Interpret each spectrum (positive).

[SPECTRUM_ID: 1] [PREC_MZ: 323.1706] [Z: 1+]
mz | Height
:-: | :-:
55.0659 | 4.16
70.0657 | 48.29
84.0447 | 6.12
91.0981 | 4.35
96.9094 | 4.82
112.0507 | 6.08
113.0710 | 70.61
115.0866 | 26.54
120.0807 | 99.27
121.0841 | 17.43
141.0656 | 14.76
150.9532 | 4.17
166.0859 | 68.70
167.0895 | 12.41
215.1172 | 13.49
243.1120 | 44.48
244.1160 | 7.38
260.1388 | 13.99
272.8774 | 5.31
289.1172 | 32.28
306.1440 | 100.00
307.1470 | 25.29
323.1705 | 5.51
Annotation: Ion C15H23N4O4+, likely [M+H]+ of C15H22N4O4; structure open. RT = 1.1 min.
Chance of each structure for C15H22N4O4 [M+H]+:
- NC(=O)NCCCC(N)C(=O)NC(Cc1ccccc1)C(=O)O (in silico) (0.21)
- none of these (0.79)
Annotated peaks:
- 70.0657 = C4H8N+
- 84.0447 = C4H6NO+
- 112.0507 = C4H6N3O+
- 113.0710 = C5H9N2O+
- 115.0866 = C5H11N2O+
- 120.0807 = C8H10N+
- 141.0656 = C6H9N2O2+
- 166.0859 = C9H12NO2+
- 215.1172 = C13H15N2O+
- 243.1120 = C14H15N2O2+ (loss of CH8N2O2)
- 260.1388 = C14H18N3O2+ (loss of CH5NO2)
- 306.1440 = C15H20N3O4+ (loss of NH3)
- 323.1705 = C15H23N4O4+ (precursor)

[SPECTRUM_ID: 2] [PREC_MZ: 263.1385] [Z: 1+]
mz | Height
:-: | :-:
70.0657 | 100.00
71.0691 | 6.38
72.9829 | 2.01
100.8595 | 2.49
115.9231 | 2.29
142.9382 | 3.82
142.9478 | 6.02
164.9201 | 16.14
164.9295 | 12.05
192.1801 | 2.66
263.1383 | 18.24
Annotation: Ion C14H19N2O3+, likely [M+H]+ of C14H18N2O3; structure open. RT = 1.4 min.
Chance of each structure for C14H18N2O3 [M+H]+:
- Prolylyphenylalanine, O=C(O)C(Cc1ccccc1)NC(=O)C1CCCN1 (0.46)
- none of these (0.54)
Annotated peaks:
- 70.0657 = C4H8N+
- 263.1383 = C14H19N2O3+ (precursor)

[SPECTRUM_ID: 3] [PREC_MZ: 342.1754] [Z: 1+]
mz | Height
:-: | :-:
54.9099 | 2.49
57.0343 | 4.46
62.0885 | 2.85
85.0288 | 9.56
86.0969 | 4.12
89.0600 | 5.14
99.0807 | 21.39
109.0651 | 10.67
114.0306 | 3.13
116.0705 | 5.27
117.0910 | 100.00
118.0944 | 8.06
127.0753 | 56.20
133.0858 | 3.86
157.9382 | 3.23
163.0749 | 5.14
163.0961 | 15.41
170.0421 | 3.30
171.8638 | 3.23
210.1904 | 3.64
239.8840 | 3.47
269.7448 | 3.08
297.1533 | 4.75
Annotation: Ion C13H28NO9+, likely [M+NH4]+ of C13H24O9; structure open. RT = 2.0 min.
Annotated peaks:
- 57.0343 = C3H5O+
- 85.0288 = C4H5O2+
- 89.0600 = C4H9O2+
- 99.0807 = C6H11O+
- 109.0651 = C7H9O+
- 117.0910 = C6H13O2+
- 127.0753 = C7H11O2+
- 163.0749 = C10H11O2+
- 163.0961 = C7H15O4+

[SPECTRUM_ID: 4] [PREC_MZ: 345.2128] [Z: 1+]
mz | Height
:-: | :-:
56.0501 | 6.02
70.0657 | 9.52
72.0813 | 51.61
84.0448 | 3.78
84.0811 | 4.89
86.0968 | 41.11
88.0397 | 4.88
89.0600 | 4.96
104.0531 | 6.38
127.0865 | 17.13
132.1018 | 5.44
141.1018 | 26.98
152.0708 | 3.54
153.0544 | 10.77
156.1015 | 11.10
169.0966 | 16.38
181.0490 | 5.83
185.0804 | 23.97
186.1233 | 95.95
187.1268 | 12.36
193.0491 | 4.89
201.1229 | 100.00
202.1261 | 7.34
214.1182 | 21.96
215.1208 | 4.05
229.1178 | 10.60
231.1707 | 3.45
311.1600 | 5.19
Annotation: Ion C15H29N4O5+, likely [M+H]+ of C15H28N4O5; structure open. RT = 2.1 min.
Annotated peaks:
- 56.0501 = C3H6N+
- 70.0657 = C4H8N+
- 72.0813 = C4H10N+
- 84.0811 = C5H10N+
- 86.0968 = C5H12N+
- 88.0397 = C3H6NO2+
- 89.0600 = C4H9O2+
- 127.0865 = C6H11N2O+
- 132.1018 = C6H14NO2+
- 141.1018 = C7H13N2O+
- 153.0544 = C8H9O3+
- 156.1015 = C8H14NO2+
- 169.0966 = C8H13N2O2+
- 181.0490 = C9H9O4+
- 185.0804 = C9H13O4+
- 186.1233 = C8H16N3O2+
- 201.1229 = C9H17N2O3+
- 214.1182 = C9H16N3O3+
- 229.1178 = C10H17N2O4+

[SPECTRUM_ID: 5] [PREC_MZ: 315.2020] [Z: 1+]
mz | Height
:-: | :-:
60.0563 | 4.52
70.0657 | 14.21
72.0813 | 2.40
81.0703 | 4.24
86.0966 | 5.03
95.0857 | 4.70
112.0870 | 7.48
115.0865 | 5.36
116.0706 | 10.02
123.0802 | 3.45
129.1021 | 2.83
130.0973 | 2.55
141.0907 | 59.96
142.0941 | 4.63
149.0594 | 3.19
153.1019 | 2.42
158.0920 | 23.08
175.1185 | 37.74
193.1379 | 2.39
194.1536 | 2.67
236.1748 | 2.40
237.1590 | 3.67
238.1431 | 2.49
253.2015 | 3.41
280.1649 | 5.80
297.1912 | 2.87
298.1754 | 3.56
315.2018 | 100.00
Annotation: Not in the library, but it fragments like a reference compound (CCCC=CC(=O)NC(CCCNC(=N)N)C(=O)O) offset by +44.0262 = +C2H4O. (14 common, 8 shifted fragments) Formula C14H26N4O4, [M+H]+. The scaffold is a hypothesis. RT = 2.3 min.
Annotated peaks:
- 70.0657 = C4H8N+
- 72.0813 = C4H10N+
- 86.0966 = C5H12N+
- 112.0870 = C5H10N3+
- 115.0865 = C5H11N2O+
- 116.0706 = C5H10NO2+
- 123.0802 = C8H11O+
- 130.0973 = C5H12N3O+
- 141.0907 = C8H13O2+
- 158.0920 = C6H12N3O2+
- 175.1185 = C6H15N4O2+
- 237.1590 = C13H21N2O2+ (loss of CH6N2O2)
- 297.1912 = C14H25N4O3+ (loss of H2O)
- 298.1754 = C14H24N3O4+ (loss of NH3)
- 315.2018 = C14H27N4O4+ (precursor)

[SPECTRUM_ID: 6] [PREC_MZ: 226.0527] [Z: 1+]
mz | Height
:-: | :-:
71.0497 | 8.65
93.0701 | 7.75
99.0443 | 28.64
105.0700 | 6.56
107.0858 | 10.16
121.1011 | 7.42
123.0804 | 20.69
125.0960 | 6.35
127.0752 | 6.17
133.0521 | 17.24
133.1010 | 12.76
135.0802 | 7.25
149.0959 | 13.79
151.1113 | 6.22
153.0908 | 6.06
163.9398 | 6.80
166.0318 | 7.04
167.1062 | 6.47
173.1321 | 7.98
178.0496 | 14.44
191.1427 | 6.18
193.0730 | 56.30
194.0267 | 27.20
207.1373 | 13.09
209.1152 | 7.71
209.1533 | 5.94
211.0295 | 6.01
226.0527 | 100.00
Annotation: Ion C10H12NO3S+; neutral C10H11NO3S, RDBE 6; structure open. RT = 2.6 min.
Annotated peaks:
- 71.0497 = C4H7O+
- 93.0701 = C7H9+
- 99.0443 = C5H7O2+
- 105.0700 = C8H9+
- 107.0858 = C8H11+
- 123.0804 = C8H11O+
- 127.0752 = C7H11O2+ (loss of C3HNOS)
- 133.0521 = C8H7NO+•
- 135.0802 = C9H11O+ (loss of CHNO2S)
- 166.0318 = C8H8NOS+ (loss of C2H4O2)
- 178.0496 = C9H8NO3+ (loss of CH4S)
- 193.0730 = C10H11NO3+•
- 194.0267 = C9H8NO2S+ (loss of CH4O)
- 211.0295 = C9H9NO3S+•
- 226.0527 = C10H12NO3S+ (precursor)

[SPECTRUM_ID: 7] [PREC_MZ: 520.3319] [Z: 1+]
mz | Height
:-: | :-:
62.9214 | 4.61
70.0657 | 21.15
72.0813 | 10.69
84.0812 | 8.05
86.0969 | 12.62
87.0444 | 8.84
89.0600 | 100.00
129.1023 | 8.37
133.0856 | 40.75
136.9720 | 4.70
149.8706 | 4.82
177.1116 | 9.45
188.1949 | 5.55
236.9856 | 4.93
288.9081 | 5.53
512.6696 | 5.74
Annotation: Ion formula C22H50NO12+; adduct and structure open. RT = 2.7 min.
Annotated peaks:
- 87.0444 = C4H7O2+
- 89.0600 = C4H9O2+
- 133.0856 = C6H13O3+
- 136.9720 = C2HO7+
- 177.1116 = C8H17O4+

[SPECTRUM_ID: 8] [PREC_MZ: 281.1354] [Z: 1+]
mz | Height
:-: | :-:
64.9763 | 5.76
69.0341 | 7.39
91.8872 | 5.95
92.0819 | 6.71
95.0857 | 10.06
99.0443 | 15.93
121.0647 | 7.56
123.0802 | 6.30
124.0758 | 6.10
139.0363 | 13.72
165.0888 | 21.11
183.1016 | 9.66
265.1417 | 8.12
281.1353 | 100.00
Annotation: Ion C13H22NaO5+, likely [M+Na]+ of C13H22O5; structure open. Another ion of the same compound would help confirm this. RT = 2.7 min.
Annotated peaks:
- 69.0341 = C4H5O+
- 95.0857 = C7H11+
- 99.0443 = C5H7O2+
- 121.0647 = C8H9O+
- 123.0802 = C8H11O+
- 139.0363 = C5H8NaO3+
- 165.0888 = C8H14NaO2+
- 183.1016 = C10H15O3+ (loss of C3H7NaO2)
- 281.1353 = C13H22NaO5+ (precursor)

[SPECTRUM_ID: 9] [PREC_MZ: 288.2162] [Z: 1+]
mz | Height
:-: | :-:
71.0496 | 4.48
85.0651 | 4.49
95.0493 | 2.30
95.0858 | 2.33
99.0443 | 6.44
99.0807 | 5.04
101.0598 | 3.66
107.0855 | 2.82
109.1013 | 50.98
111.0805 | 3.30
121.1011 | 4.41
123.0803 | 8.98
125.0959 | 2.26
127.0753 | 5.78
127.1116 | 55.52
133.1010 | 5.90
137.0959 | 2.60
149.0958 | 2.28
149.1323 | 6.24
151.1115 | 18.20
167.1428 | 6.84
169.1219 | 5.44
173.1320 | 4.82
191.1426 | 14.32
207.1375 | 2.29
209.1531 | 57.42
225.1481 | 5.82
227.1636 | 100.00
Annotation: Tentative composition C15H30NO4+. RT = 2.8 min.
Annotated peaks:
- 71.0496 = C4H7O+
- 85.0651 = C5H9O+
- 99.0443 = C5H7O2+
- 99.0807 = C6H11O+
- 109.1013 = C8H13+
- 121.1011 = C9H13+
- 123.0803 = C8H11O+
- 127.0753 = C7H11O2+
- 127.1116 = C8H15O+
- 133.1010 = C10H13+
- 149.1323 = C11H17+
- 151.1115 = C10H15O+
- 167.1428 = C11H19O+
- 169.1219 = C10H17O2+
- 173.1320 = C13H17+
- 191.1426 = C13H19O+ (loss of C2H11NO3)
- 209.1531 = C13H21O2+ (loss of C2H9NO2)
- 225.1481 = C13H21O3+ (loss of C2H9NO)
- 227.1636 = C13H23O3+ (loss of C2H7NO)

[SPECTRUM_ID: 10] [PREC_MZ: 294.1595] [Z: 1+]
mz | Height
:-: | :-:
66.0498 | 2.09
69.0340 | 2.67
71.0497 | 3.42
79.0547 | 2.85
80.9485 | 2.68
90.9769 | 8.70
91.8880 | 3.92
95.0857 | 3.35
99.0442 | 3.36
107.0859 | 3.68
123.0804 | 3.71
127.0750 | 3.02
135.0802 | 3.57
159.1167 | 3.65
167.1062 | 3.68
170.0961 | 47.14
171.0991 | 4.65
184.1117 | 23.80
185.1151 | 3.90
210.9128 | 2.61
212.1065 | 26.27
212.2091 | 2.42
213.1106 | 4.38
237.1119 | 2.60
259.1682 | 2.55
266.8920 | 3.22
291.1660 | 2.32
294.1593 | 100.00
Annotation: Tentative: ondansetron (C18H19N3O, [M+H]+), Cc1nccn1CC1CCc2c(c3ccccc3n2C)C1=O, or a close isomer. RT = 3.0 min.
Annotated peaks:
- 170.0961 = C12H12N+
- 184.1117 = C13H14N+
- 212.1065 = C14H14NO+ (loss of C4H6N2)
- 294.1593 = C18H20N3O+ (precursor)

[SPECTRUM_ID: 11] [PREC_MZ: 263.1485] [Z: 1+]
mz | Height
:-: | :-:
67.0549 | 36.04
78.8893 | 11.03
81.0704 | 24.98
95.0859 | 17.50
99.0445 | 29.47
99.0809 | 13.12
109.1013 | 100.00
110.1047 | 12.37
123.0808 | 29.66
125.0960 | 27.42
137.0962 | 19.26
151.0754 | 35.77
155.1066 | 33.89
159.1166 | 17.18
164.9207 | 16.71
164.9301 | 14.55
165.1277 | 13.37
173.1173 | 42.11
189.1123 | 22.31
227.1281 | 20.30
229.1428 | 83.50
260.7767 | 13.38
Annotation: Ion C12H23O6+, likely [M+H]+ of C12H22O6; structure open. RT = 3.0 min.
Annotated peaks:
- 67.0549 = C5H7+
- 81.0704 = C6H9+
- 95.0859 = C7H11+
- 99.0445 = C5H7O2+
- 99.0809 = C6H11O+
- 109.1013 = C8H13+
- 123.0808 = C8H11O+
- 125.0960 = C8H13O+
- 137.0962 = C9H13O+
- 151.0754 = C9H11O2+
- 155.1066 = C9H15O2+
- 165.1277 = C11H17O+ (loss of CH6O5)
- 173.1173 = C9H17O3+ (loss of C3H6O3)
- 189.1123 = C9H17O4+ (loss of C3H6O2)
- 227.1281 = C12H19O4+ (loss of 2 H2O)

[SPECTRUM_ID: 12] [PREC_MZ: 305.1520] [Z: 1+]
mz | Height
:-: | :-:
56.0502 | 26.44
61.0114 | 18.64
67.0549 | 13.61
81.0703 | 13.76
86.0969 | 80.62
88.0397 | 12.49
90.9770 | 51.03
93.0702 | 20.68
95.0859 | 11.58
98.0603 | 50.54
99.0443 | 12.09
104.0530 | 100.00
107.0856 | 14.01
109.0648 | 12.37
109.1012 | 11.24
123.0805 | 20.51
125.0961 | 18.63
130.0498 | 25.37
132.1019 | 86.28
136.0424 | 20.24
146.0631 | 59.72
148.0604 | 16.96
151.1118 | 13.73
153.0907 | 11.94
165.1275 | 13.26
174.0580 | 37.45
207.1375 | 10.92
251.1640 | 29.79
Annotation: Ion C13H25N2O4S+, likely [M+H]+ of C13H24N2O4S; structure open. Class: Carboxylic acids and derivatives. RT = 3.0 min.
Chance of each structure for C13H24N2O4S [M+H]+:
- N-acetyl-methionyl-leucine, CSCCC(NC(C)=O)C(=O)NC(CC(C)C)C(=O)O (0.35)
- N-acetyl-methionyl-isoleucine, CCC(C)C(NC(=O)C(CCSC)NC(C)=O)C(=O)O (0.09)
- none of these (0.56)
Annotated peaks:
- 56.0502 = C3H6N+
- 61.0114 = C2H5S+
- 67.0549 = C5H7+
- 81.0703 = C6H9+
- 86.0969 = C5H12N+
- 88.0397 = C3H6NO2+
- 93.0702 = C7H9+
- 95.0859 = C7H11+
- 98.0603 = C5H8NO+
- 99.0443 = C5H7O2+
- 104.0530 = C4H10NS+
- 107.0856 = C8H11+
- 109.0648 = C7H9O+
- 109.1012 = C8H13+
- 123.0805 = C8H11O+
- 125.0961 = C8H13O+
- 130.0498 = C5H8NO3+
- 132.1019 = C6H14NO2+
- 136.0424 = C4H10NO2S+
- 146.0631 = C6H12NOS+
- 148.0604 = C5H10NO4+
- 151.1118 = C10H15O+
- 153.0907 = C9H13O2+
- 165.1275 = C11H17O+
- 174.0580 = C7H12NO2S+
- 207.1375 = C13H19O2+ (loss of H6N2O2S)

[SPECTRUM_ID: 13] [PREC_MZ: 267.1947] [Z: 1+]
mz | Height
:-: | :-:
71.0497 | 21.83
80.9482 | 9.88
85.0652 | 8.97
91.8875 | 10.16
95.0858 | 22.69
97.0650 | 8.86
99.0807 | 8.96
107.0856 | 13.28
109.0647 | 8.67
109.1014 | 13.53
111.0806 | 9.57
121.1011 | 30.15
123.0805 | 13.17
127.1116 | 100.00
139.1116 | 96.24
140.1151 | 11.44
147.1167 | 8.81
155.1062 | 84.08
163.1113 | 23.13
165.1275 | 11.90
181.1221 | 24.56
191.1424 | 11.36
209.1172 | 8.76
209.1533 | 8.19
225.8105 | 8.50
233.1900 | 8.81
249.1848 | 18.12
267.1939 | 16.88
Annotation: Ion formula C16H27O3+; adduct and structure open. RT = 3.7 min.
Annotated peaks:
- 71.0497 = C4H7O+
- 85.0652 = C5H9O+
- 95.0858 = C7H11+
- 97.0650 = C6H9O+
- 99.0807 = C6H11O+
- 107.0856 = C8H11+
- 109.0647 = C7H9O+
- 109.1014 = C8H13+
- 111.0806 = C7H11O+
- 121.1011 = C9H13+
- 123.0805 = C8H11O+
- 127.1116 = C8H15O+
- 139.1116 = C9H15O+
- 147.1167 = C11H15+
- 155.1062 = C9H15O2+
- 163.1113 = C11H15O+
- 165.1275 = C11H17O+
- 181.1221 = C11H17O2+ (loss of C5H10O)
- 191.1424 = C13H19O+ (loss of C3H8O2)
- 209.1172 = C12H17O3+ (loss of C4H10)
- 209.1533 = C13H21O2+ (loss of C3H6O)
- 249.1848 = C16H25O2+ (loss of H2O)
- 267.1939 = C16H27O3+ (precursor)

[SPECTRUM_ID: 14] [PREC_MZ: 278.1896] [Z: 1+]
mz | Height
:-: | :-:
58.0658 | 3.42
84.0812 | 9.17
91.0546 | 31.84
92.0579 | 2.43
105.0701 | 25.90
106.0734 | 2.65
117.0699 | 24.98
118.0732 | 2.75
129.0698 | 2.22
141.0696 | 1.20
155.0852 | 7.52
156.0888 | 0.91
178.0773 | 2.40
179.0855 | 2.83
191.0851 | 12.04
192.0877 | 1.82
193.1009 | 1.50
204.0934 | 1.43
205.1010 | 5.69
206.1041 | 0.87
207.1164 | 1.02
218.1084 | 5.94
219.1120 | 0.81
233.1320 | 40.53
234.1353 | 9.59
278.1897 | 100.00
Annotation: Ion formula C20H24N+; adduct and structure open. RT = 3.8 min.
Annotated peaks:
- 58.0658 = C3H8N+
- 84.0812 = C5H10N+
- 91.0546 = C7H7+
- 105.0701 = C8H9+
- 117.0699 = C9H9+
- 129.0698 = C10H9+
- 155.0852 = C12H11+
- 179.0855 = C14H11+ (loss of C6H13N)
- 191.0851 = C15H11+ (loss of C5H13N)
- 205.1010 = C16H13+ (loss of C4H11N)
- 218.1084 = C17H14+•
- 233.1320 = C18H17+ (loss of C2H7N)
- 278.1897 = C20H24N+ (precursor)

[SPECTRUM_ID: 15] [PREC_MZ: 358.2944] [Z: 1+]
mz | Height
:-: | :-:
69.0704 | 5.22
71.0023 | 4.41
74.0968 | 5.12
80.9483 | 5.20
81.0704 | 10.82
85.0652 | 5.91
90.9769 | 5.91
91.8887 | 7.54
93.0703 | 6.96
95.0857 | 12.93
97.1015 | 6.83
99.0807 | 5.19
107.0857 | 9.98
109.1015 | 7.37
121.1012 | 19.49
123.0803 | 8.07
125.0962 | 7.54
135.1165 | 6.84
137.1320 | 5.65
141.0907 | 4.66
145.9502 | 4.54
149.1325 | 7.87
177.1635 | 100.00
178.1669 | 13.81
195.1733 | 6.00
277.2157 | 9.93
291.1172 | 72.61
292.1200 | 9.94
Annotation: Ion C20H40NO4+, likely [M+NH4]+ of C20H36O4; structure open. RT = 4.5 min.
Annotated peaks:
- 69.0704 = C5H9+
- 81.0704 = C6H9+
- 85.0652 = C5H9O+
- 93.0703 = C7H9+
- 95.0857 = C7H11+
- 97.1015 = C7H13+
- 99.0807 = C6H11O+
- 107.0857 = C8H11+
- 109.1015 = C8H13+
- 121.1012 = C9H13+
- 123.0803 = C8H11O+
- 125.0962 = C8H13O+
- 135.1165 = C10H15+
- 137.1320 = C10H17+
- 141.0907 = C8H13O2+
- 149.1325 = C11H17+
- 177.1635 = C13H21+
- 277.2157 = C18H29O2+ (loss of C2H11NO2)

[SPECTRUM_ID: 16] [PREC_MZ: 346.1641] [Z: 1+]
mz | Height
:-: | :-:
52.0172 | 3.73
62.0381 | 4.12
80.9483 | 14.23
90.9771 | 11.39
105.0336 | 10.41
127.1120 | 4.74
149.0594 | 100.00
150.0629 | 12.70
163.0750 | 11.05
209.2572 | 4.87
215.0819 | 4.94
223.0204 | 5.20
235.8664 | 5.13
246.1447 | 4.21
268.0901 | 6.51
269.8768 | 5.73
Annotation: Ion C19H24NO5+, likely [M+NH4]+ of C19H20O5; structure open. RT = 5.0 min.
Chance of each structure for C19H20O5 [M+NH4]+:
- 3-(2-benzoyloxyethoxy)propyl benzoate, O=C(OCCCOCCOC(=O)c1ccccc1)c1ccccc1 (0.29)
- 2-(2-benzoyloxypropoxy)ethyl benzoate, CC(COCCOC(=O)c1ccccc1)OC(=O)c1ccccc1 (0.20)
- 2-(1-benzoyloxypropan-2-yloxy)ethyl benzoate, CC(COC(=O)c1ccccc1)OCCOC(=O)c1ccccc1 (0.06)
- none of these (0.45)
Annotated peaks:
- 105.0336 = C7H5O+
- 127.1120 = C8H15O+
- 149.0594 = C9H9O2+
- 163.0750 = C10H11O2+

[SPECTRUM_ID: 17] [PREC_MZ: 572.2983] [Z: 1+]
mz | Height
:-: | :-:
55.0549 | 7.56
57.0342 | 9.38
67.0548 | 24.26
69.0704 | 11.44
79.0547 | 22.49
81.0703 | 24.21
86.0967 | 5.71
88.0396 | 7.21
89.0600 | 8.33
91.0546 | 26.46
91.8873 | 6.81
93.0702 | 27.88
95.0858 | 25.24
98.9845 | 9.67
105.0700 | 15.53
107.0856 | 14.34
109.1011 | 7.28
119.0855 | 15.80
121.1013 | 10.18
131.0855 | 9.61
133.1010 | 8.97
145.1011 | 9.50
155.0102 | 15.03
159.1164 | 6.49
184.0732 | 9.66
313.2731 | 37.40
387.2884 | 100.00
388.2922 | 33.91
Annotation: Ion formula C28H47NO9P+; adduct and structure open. Class: Glycerophospholipids. RT = 5.3 min.
Annotated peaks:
- 55.0549 = C4H7+
- 57.0342 = C3H5O+
- 67.0548 = C5H7+
- 69.0704 = C5H9+
- 79.0547 = C6H7+
- 81.0703 = C6H9+
- 86.0967 = C5H12N+
- 88.0396 = C3H6NO2+
- 89.0600 = C4H9O2+
- 91.0546 = C7H7+
- 93.0702 = C7H9+
- 95.0858 = C7H11+
- 98.9845 = H4O4P+
- 105.0700 = C8H9+
- 107.0856 = C8H11+
- 109.1011 = C8H13+
- 119.0855 = C9H11+
- 121.1013 = C9H13+
- 131.0855 = C10H11+
- 133.1010 = C10H13+
- 145.1011 = C11H13+
- 155.0102 = C3H8O5P+
- 159.1164 = C12H15+
- 184.0732 = C5H15NO4P+
- 313.2731 = C19H37O3+
- 387.2884 = C25H39O3+

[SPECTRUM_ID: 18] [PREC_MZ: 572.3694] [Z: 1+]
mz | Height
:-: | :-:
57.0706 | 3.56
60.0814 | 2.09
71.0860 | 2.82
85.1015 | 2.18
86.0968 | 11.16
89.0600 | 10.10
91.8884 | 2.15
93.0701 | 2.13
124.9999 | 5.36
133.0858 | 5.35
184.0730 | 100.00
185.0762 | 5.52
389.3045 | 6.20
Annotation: Ion formula C30H55NO7P+; adduct and structure open. RT = 5.4 min.
Annotated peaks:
- 86.0968 = C5H12N+
- 124.9999 = C2H6O4P+
- 184.0730 = C5H15NO4P+
- 389.3045 = C25H41O3+

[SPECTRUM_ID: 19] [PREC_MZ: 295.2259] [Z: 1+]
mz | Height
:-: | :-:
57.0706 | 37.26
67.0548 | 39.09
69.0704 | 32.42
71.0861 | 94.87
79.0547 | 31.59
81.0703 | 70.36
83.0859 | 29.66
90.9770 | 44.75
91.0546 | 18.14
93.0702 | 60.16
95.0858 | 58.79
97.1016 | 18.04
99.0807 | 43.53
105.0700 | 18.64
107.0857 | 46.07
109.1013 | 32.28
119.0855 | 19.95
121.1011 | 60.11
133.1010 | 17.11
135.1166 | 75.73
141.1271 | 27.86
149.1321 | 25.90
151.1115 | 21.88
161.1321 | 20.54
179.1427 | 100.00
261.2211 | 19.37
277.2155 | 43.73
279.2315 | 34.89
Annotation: Lipid FA 18:3;O (C18H30O3, [M+H]+), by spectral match. Only the carbons, unsaturation and extra oxygens of the chain are known. RT = 5.6 min.
Annotated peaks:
- 67.0548 = C5H7+
- 69.0704 = C5H9+
- 71.0861 = C5H11+
- 79.0547 = C6H7+
- 81.0703 = C6H9+
- 83.0859 = C6H11+
- 91.0546 = C7H7+
- 93.0702 = C7H9+
- 95.0858 = C7H11+
- 97.1016 = C7H13+
- 99.0807 = C6H11O+
- 105.0700 = C8H9+
- 107.0857 = C8H11+
- 109.1013 = C8H13+
- 119.0855 = C9H11+
- 121.1011 = C9H13+
- 133.1010 = C10H13+
- 135.1166 = C10H15+
- 149.1321 = C11H17+
- 151.1115 = C10H15O+
- 161.1321 = C12H17+
- 179.1427 = C12H19O+
- 277.2155 = C18H29O2+ (loss of H2O)

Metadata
Species: Homo sapiens
Acquired on: Q Exactive
Study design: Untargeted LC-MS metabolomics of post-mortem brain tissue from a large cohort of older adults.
Material: brain tissue
Study: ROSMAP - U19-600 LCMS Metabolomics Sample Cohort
Tags: brain
Repository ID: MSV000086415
